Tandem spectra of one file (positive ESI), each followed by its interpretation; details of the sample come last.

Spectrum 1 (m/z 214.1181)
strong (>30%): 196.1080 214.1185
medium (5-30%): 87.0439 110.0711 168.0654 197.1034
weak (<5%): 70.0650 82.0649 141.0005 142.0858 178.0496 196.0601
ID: Ion formula C9H16N3O3+; adduct and structure open. Estimated probability 0.98. RT = 7.1 min

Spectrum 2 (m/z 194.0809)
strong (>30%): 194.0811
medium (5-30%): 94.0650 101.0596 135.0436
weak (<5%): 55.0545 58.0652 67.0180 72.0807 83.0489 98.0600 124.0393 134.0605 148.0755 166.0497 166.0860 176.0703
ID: Ion formula C10H12NO3+; adduct and structure open. Estimated probability 1.00. RT = 7.0 min

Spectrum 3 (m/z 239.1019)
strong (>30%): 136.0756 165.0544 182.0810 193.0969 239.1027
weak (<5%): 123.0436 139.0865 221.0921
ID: [M+H]+, C11H14N2O4, NCC(O)=NC(Cc1ccc(O)cc1)C(=O)O, Gly-Tyr [level 2]. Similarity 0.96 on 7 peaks. RT = 7.1 min

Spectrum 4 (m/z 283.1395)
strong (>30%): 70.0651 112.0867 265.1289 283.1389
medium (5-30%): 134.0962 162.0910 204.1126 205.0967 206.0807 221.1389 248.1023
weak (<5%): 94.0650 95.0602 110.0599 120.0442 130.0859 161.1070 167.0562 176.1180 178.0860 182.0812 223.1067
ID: Assigned ions: 265.1289 C12H17N4O3+, 70.0651 C4H8N+. Likely formula C12H18N4O4 ([M+H]+, ion C12H19N4O4+). Estimated probability 0.93. RT = 7.2 min.
Possible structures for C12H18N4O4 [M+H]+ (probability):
  N=C(N)NCCCC(C(=O)O)n1c(C=O)ccc1CO (in silico), p=0.13
  NC(N)=NCCCC(N=Cc1ccc(CO)o1)C(=O)O, p=0.09
  none of these, p=0.78

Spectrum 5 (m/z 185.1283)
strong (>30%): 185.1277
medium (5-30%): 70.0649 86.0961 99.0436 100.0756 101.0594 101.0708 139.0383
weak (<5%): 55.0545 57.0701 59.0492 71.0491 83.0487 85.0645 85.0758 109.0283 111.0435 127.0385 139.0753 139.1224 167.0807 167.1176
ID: Ion formula C9H17N2O2+; adduct and structure open. Estimated probability 0.96. RT = 7.3 min

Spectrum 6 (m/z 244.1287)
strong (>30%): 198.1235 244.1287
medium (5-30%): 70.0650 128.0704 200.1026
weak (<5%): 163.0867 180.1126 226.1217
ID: Fragments: 200.1026 C8H14N3O3+, 198.1235 C9H16N3O2+, 128.0704 C6H10NO2+. Ion formula C10H18N3O4+; adduct and structure open. Estimated probability 0.99. RT = 7.1 min

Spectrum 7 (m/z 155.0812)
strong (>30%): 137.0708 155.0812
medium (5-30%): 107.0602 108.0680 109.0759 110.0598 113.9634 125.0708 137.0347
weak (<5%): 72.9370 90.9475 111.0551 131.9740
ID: Likely formula C7H10N2O2 ([M+H]+, ion C7H11N2O2+). Estimated probability 0.72. RT = 7.1 min

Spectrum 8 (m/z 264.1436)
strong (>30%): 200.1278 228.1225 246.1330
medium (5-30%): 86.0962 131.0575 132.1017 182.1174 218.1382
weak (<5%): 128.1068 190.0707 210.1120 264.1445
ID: Level 3: related to the [M+H]+ ion of a known compound, CC(C)CC(NC(C=O)C(O)C(O)C(O)CO)C(=O)O, with -CH2O (-30.0106 Da). Ion C11H22NO6+, neutral C11H21NO6. Treat the relationship as a lead only. RT = 7.0 min

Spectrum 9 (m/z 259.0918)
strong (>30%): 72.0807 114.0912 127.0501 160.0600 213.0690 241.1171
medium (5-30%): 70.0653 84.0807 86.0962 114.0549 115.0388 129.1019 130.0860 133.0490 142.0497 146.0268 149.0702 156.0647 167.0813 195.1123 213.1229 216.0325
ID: Assigned ions: 160.0600 C6H10NO4+, 127.0501 C5H7N2O2+, 114.0912 C6H12NO+, 72.0807 C4H10N+. Likely formula C10H14N2O6 ([M+H]+, ion C10H15N2O6+). Estimated probability 0.95. RT = 7.1 min

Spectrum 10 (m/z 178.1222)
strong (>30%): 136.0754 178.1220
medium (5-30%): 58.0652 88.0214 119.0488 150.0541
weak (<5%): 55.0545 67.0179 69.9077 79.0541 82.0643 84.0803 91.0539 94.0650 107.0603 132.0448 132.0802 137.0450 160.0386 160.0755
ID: Peaks explained: 136.0754 C8H10NO+, 119.0488 C8H7O+, 91.0539 C7H7+, 58.0652 C3H8N+. Likely formula C11H15NO ([M+H]+, ion C11H16NO+). Estimated probability 0.96. RT = 7.1 min.
Possible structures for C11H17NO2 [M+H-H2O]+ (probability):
  Deterenol, CC(C)NCC(O)c1ccc(O)cc1, p=0.11
  none of these, p=0.89

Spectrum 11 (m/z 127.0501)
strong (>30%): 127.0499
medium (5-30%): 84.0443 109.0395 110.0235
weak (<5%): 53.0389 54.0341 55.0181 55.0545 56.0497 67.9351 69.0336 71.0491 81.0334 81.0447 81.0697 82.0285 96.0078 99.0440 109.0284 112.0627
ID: Putatively Thymine (C5H6N2O2, [M+H]+): Cc1cnc(O)nc1O. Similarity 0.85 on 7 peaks. RT = 7.0 min

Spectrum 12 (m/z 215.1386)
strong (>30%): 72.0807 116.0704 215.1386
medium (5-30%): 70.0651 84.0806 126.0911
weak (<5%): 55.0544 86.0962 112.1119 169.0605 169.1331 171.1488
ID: Assigned ions: 116.0704 C5H10NO2+, 86.0962 C5H12N+, 84.0806 C5H10N+, 72.0807 C4H10N+, 70.0651 C4H8N+, 55.0544 C4H7+. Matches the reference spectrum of Valylproline. Formula C10H18N2O3, ion [M+H]+, structure CC(C)C(N)C(=O)N1CCCC1C(=O)O. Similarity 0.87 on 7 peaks. RT = 7.2 min

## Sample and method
Organism: Homo sapiens
Run details: extract: wet; method: LC-MS/MS positive, data-dependent MS2 setting IE2; material: stool; treatment: vegan diet
Data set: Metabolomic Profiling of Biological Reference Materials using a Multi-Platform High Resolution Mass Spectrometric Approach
Keywords: Metabolomics, Biofluid
